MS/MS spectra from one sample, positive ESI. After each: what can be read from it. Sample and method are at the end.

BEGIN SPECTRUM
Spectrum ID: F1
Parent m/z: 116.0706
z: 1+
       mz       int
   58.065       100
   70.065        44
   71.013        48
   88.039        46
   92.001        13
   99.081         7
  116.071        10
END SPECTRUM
Likely formula C5H9NO2 ([M+H]+, ion C5H10NO2+). Observed at 446 s. CE 53.
Fragment ions: 58.065 = C3H8N+ (C2H2O2 lost); 70.065 = C4H8N+ (CH2O2 lost); 71.013 = C3H3O2+ (C2H7N lost); 88.039 = C3H6NO2+ (C2H4 lost); 116.071 = precursor

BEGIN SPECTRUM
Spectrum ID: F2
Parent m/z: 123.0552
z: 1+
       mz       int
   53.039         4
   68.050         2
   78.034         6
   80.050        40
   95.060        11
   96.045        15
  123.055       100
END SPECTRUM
Level 2: Nicotinamide | C6H6N2O | [M+H]+ | NC(=O)c1cccnc1. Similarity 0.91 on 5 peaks. Observed at 449 s. CE 53.
Fragment ions: 53.039 = C4H5+ (C2H2N2O lost); 68.050 = C4H6N+ (C2HNO lost); 78.034 = C5H4N+ (CH3NO lost); 80.050 = C5H6N+ (HNCO lost); 96.045 = C5H6NO+ (HCN lost); 123.055 = precursor

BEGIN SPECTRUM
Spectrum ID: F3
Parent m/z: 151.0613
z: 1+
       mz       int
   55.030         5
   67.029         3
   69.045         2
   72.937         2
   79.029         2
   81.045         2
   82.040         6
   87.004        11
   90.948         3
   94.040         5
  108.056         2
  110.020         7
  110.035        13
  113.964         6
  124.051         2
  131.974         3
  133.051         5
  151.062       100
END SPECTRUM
The ion is C6H7N4O+. Observed at 449 s. CE 53.
Fragment ions: 55.030 = C2H3N2+ (C4H4N2O lost); 67.029 = C3H3N2+ (C3H4N2O lost); 69.045 = C3H5N2+ (C3H2N2O lost); 79.029 = C4H3N2+ (C2H4N2O lost); 81.045 = C4H5N2+ (C2H2N2O lost); 82.040 = C3H4N3+ (C3H3NO lost); 94.040 = C4H4N3+ (C2H3NO lost); 108.056 = C5H6N3+ (HNCO lost); 110.035 = C4H4N3O+ (C2H3N lost); 124.051 = C5H6N3O+ (HCN lost); 133.051 = C6H5N4+ (H2O lost); 151.062 = precursor

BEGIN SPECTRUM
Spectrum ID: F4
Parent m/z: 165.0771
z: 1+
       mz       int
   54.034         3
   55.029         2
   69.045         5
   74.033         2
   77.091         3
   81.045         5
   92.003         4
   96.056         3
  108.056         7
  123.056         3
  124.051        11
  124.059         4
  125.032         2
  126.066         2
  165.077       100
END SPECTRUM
The ion is C7H9N4O+. Observed at 449 s. CE 53.
Fragment ions: 54.034 = C3H4N+; 55.029 = C2H3N2+; 69.045 = C3H5N2+ (C4H4N2O lost); 81.045 = C4H5N2+ (C3H4N2O lost); 96.056 = C4H6N3+ (C3H3NO lost); 108.056 = C5H6N3+ (C2H3NO lost); 123.056 = C6H7N2O+ (CH2N2 lost); 124.051 = C5H6N3O+ (C2H3N lost); 126.066 = C5H8N3O+ (C2HN lost); 165.077 = precursor

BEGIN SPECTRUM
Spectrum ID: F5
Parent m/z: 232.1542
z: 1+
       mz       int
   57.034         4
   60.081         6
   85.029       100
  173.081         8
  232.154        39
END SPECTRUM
CAR 4:0, C11H21NO4, [M+H]+; acylcarnitine by its class-specific fragments. Observed at 452 s. CE 53.
Fragment ions: 57.034 = C3H5O+; 60.081 = C3H10N+; 85.029 = C4H5O2+; 173.081 = C8H13O4+ (C3H9N lost); 232.154 = precursor

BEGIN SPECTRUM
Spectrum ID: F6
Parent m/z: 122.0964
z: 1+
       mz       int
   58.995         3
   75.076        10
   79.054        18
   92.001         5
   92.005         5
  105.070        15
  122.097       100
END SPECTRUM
The ion is C8H12N+. Observed at 453 s. CE 53.
Fragment ions: 79.054 = C6H7+ (C2H5N lost); 105.070 = C8H9+ (NH3 lost); 122.097 = precursor

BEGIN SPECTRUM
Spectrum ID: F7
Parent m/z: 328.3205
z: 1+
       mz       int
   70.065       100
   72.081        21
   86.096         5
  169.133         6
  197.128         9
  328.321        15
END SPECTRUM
The ion is C20H42NO2+. Likely class: Fatty Acyls. Observed at 453 s. CE 53.

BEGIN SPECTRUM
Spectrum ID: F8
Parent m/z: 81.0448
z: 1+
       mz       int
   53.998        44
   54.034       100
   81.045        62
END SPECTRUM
Likely formula C4H4N2 ([M+H]+, ion C4H5N2+). Observed at 458 s. CE 53.
Ranked candidates for C4H4N2 [M+H]+: 0.30 Pyrimidine, c1cncnc1; 0.17 Pyrazine, c1cnccn1; 0.09 Succinonitrile, N#CCCC#N; 0.08 Pyridazine, c1ccnnc1; 0.06 cyclobut-3-ene-1,2-diimine, N=c1ccc1=N; 0.30 none of these
Fragment ions: 54.034 = C3H4N+ (HCN lost); 81.045 = precursor

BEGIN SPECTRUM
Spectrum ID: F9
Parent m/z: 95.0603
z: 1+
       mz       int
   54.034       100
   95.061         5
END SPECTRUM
The ion is C5H7N2+. Observed at 458 s. CE 53.
Fragment ions: 54.034 = C3H4N+ (C2H3N lost); 95.061 = precursor

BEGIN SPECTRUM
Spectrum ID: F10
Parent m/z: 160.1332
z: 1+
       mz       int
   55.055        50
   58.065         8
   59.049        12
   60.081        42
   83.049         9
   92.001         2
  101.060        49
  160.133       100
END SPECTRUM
The ion is C8H18NO2+. Observed at 468 s. CE 53.
Fragment ions: 55.055 = C4H7+; 58.065 = C3H8N+; 59.049 = C3H7O+; 60.081 = C3H10N+; 83.049 = C5H7O+ (C3H11NO lost); 101.060 = C5H9O2+ (C3H9N lost); 160.133 = precursor

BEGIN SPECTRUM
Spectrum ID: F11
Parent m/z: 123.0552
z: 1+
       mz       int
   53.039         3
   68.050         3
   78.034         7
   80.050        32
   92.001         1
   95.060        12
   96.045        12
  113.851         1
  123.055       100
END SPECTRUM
C6H6N2O, seen as [M+H]+. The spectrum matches Nicotinamide, NC(=O)c1cccnc1 (MSI level 2). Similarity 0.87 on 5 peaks. Observed at 471 s. CE 53.
Fragment ions: 53.039 = C4H5+ (C2H2N2O lost); 68.050 = C4H6N+ (C2HNO lost); 78.034 = C5H4N+ (CH3NO lost); 80.050 = C5H6N+ (HNCO lost); 96.045 = C5H6NO+ (HCN lost); 123.055 = precursor

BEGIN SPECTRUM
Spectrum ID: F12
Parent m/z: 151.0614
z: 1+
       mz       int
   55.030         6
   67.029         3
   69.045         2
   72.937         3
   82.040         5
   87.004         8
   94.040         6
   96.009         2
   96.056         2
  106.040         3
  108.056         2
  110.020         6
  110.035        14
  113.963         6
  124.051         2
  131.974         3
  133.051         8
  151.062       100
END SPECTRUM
The ion is C6H7N4O+. Likely class: Imidazopyrimidines. Observed at 471 s. CE 53.
Fragment ions: 55.030 = C2H3N2+ (C4H4N2O lost); 67.029 = C3H3N2+ (C3H4N2O lost); 69.045 = C3H5N2+ (C3H2N2O lost); 82.040 = C3H4N3+ (C3H3NO lost); 94.040 = C4H4N3+ (C2H3NO lost); 96.056 = C4H6N3+ (C2HNO lost); 106.040 = C5H4N3+ (CH3NO lost); 108.056 = C5H6N3+ (HNCO lost); 110.035 = C4H4N3O+ (C2H3N lost); 124.051 = C5H6N3O+ (HCN lost); 133.051 = C6H5N4+ (H2O lost); 151.062 = precursor

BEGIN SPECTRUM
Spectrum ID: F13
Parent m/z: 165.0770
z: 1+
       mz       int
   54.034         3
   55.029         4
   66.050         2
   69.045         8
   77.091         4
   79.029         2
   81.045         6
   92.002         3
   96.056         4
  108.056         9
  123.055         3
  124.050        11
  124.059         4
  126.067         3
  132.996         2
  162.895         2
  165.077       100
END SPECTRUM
The ion is C7H9N4O+. Observed at 472 s. CE 53.
Fragment ions: 54.034 = C3H4N+; 55.029 = C2H3N2+; 69.045 = C3H5N2+ (C4H4N2O lost); 79.029 = C4H3N2+ (C3H6N2O lost); 81.045 = C4H5N2+ (C3H4N2O lost); 96.056 = C4H6N3+ (C3H3NO lost); 108.056 = C5H6N3+ (C2H3NO lost); 123.055 = C6H7N2O+ (CH2N2 lost); 124.050 = C5H6N3O+ (C2H3N lost); 126.067 = C5H8N3O+ (C2HN lost); 165.077 = precursor

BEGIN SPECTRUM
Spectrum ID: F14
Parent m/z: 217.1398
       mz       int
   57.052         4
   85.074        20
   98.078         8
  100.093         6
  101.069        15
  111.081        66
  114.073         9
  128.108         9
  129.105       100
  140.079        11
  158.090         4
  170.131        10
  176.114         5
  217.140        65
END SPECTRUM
Unknown. Observed at 475 s. CE 53.

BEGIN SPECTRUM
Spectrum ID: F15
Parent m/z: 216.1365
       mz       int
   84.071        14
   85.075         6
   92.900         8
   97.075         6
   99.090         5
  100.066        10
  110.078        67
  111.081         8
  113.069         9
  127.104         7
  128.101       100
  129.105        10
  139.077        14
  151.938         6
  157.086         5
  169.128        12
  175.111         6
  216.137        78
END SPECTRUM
Not annotated. Observed at 478 s. CE 53.

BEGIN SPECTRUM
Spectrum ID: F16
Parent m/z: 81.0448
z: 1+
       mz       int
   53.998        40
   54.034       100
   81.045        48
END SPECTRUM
Likely formula C4H4N2 ([M+H]+, ion C4H5N2+). Observed at 481 s. CE 53.
Ranked candidates for C4H4N2 [M+H]+: 0.30 Pyrimidine, c1cncnc1; 0.27 Pyrazine, c1cnccn1; 0.12 Pyridazine, c1ccnnc1; 0.31 none of these
Fragment ions: 54.034 = C3H4N+ (HCN lost); 81.045 = precursor

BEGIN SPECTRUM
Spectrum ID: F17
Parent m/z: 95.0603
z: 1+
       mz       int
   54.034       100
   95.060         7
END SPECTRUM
The ion is C5H7N2+. Observed at 481 s. CE 53.
Fragment ions: 54.034 = C3H4N+ (C2H3N lost); 95.060 = precursor

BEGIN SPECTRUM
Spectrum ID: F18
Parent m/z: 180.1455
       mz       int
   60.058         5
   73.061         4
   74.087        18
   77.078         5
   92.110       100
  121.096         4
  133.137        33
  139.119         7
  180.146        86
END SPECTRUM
No annotation. Observed at 481 s. CE 53.

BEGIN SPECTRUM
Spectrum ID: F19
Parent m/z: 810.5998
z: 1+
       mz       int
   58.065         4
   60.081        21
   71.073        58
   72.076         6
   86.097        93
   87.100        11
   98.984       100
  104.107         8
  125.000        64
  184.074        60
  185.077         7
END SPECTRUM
Level 3: PC 38:4 | C46H84NO8P | [M+H]+. Observed at 485 s. CE 53.
Fragment ions: 58.065 = C3H8N+; 60.081 = C3H10N+; 86.097 = C5H12N+; 98.984 = H4O4P+; 104.107 = C5H14NO+; 125.000 = C2H6O4P+; 184.074 = C5H15NO4P+

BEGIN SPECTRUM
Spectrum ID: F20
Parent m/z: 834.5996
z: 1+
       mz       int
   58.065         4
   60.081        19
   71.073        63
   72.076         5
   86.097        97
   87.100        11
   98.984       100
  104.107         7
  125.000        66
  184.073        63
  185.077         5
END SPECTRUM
[M+H]+ of PC 40:6, C48H84NO8P (rule-based lipid annotation). Only the total of carbons and double bonds is known. Observed at 488 s. CE 53.
Fragment ions: 58.065 = C3H8N+; 60.081 = C3H10N+; 86.097 = C5H12N+; 98.984 = H4O4P+; 104.107 = C5H14NO+; 125.000 = C2H6O4P+; 184.073 = C5H15NO4P+

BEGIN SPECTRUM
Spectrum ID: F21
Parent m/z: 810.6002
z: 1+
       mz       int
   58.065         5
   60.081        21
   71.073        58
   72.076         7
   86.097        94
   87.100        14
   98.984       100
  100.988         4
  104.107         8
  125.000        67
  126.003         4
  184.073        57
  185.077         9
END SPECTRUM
Level 3: PC 38:4 | C46H84NO8P | [M+H]+. Observed at 488 s. CE 53.
Fragment ions: 58.065 = C3H8N+; 60.081 = C3H10N+; 86.097 = C5H12N+; 98.984 = H4O4P+; 104.107 = C5H14NO+; 125.000 = C2H6O4P+; 184.073 = C5H15NO4P+

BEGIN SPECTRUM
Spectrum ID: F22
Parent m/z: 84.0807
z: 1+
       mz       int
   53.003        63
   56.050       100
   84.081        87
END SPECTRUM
The ion is C5H10N+. Observed at 488 s. CE 53.
Ranked candidates for C5H11NO [M+H-H2O]+: 0.20 Isovaleramide, CC(C)CC(N)=O; 0.05 N-Butylformamide, CCCCNC=O; 0.75 none of these
Fragment ions: 56.050 = C3H6N+ (C2H4 lost); 84.081 = precursor

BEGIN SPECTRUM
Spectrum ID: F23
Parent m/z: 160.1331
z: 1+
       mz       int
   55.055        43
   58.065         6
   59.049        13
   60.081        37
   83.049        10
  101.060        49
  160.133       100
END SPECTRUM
The ion is C8H18NO2+. Observed at 491 s. CE 53.
Fragment ions: 55.055 = C4H7+; 58.065 = C3H8N+; 59.049 = C3H7O+; 60.081 = C3H10N+; 83.049 = C5H7O+ (C3H11NO lost); 101.060 = C5H9O2+ (C3H9N lost); 160.133 = precursor

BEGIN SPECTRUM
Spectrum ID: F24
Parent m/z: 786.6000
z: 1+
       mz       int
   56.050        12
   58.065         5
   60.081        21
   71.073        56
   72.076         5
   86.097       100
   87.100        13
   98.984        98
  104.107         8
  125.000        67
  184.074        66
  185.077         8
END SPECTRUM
Level 3: PC 36:2 | C44H84NO8P | [M+H]+. Observed at 491 s. CE 53.
Fragment ions: 56.050 = C3H6N+; 58.065 = C3H8N+; 60.081 = C3H10N+; 86.097 = C5H12N+; 98.984 = H4O4P+; 104.107 = C5H14NO+; 125.000 = C2H6O4P+; 184.074 = C5H15NO4P+

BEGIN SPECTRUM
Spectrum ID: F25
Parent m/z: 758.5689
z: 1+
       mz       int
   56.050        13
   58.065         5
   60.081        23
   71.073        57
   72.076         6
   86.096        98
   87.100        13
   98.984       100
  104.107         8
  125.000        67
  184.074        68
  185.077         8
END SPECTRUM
Lipid: PC 34:2 (C42H80NO8P, [M+H]+). Observed at 492 s. CE 53.
Fragment ions: 56.050 = C3H6N+; 58.065 = C3H8N+; 60.081 = C3H10N+; 86.096 = C5H12N+; 98.984 = H4O4P+; 104.107 = C5H14NO+; 125.000 = C2H6O4P+; 184.074 = C5H15NO4P+

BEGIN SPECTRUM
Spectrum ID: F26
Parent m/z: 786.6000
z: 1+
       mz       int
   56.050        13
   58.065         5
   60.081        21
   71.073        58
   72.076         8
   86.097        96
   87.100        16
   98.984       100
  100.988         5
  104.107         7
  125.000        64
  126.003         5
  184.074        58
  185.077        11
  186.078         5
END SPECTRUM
Lipid: PC 36:2 (C44H84NO8P, [M+H]+). Observed at 492 s. CE 53.
Fragment ions: 56.050 = C3H6N+; 58.065 = C3H8N+; 60.081 = C3H10N+; 86.097 = C5H12N+; 98.984 = H4O4P+; 104.107 = C5H14NO+; 125.000 = C2H6O4P+; 184.074 = C5H15NO4P+

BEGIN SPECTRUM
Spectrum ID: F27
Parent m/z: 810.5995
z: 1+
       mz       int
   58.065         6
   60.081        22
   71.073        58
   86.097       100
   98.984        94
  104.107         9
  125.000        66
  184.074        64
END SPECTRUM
[M+H]+ of PC 38:4, C46H84NO8P (rule-based lipid annotation). Observed at 492 s. CE 53.
Fragment ions: 58.065 = C3H8N+; 60.081 = C3H10N+; 86.097 = C5H12N+; 98.984 = H4O4P+; 104.107 = C5H14NO+; 125.000 = C2H6O4P+; 184.074 = C5H15NO4P+

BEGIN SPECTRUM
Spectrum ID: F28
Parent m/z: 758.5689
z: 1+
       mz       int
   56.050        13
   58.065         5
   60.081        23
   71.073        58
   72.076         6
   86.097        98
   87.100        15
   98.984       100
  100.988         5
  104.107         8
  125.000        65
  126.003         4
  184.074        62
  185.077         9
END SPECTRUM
Lipid: PC 34:2 (C42H80NO8P, [M+H]+). Observed at 494 s. CE 53.
Fragment ions: 56.050 = C3H6N+; 58.065 = C3H8N+; 60.081 = C3H10N+; 86.097 = C5H12N+; 98.984 = H4O4P+; 104.107 = C5H14NO+; 125.000 = C2H6O4P+; 184.074 = C5H15NO4P+

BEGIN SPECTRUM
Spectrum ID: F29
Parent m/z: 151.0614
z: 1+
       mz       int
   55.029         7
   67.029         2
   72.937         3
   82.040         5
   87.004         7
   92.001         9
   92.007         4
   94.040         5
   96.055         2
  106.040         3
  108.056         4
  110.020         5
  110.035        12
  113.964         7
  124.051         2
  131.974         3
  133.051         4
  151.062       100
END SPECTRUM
The ion is C6H7N4O+. Observed at 495 s. CE 53.
Fragment ions: 55.029 = C2H3N2+ (C4H4N2O lost); 67.029 = C3H3N2+ (C3H4N2O lost); 82.040 = C3H4N3+ (C3H3NO lost); 92.001 = C4N2O+•; 94.040 = C4H4N3+ (C2H3NO lost); 96.055 = C4H6N3+ (C2HNO lost); 106.040 = C5H4N3+ (CH3NO lost); 108.056 = C5H6N3+ (HNCO lost); 110.035 = C4H4N3O+ (C2H3N lost); 124.051 = C5H6N3O+ (HCN lost); 133.051 = C6H5N4+ (H2O lost); 151.062 = precursor

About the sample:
Acquired on: Thermo Q Exactive Orbitrap
Sample metadata: run type: pooled QC; treatment group: Quality Control; sample source: Quality Control; chromatography: HILIC; Merck SeQuant ZIC-HILIC (150 x 2.1 mm, 5 µm); material: Duodenum
Project: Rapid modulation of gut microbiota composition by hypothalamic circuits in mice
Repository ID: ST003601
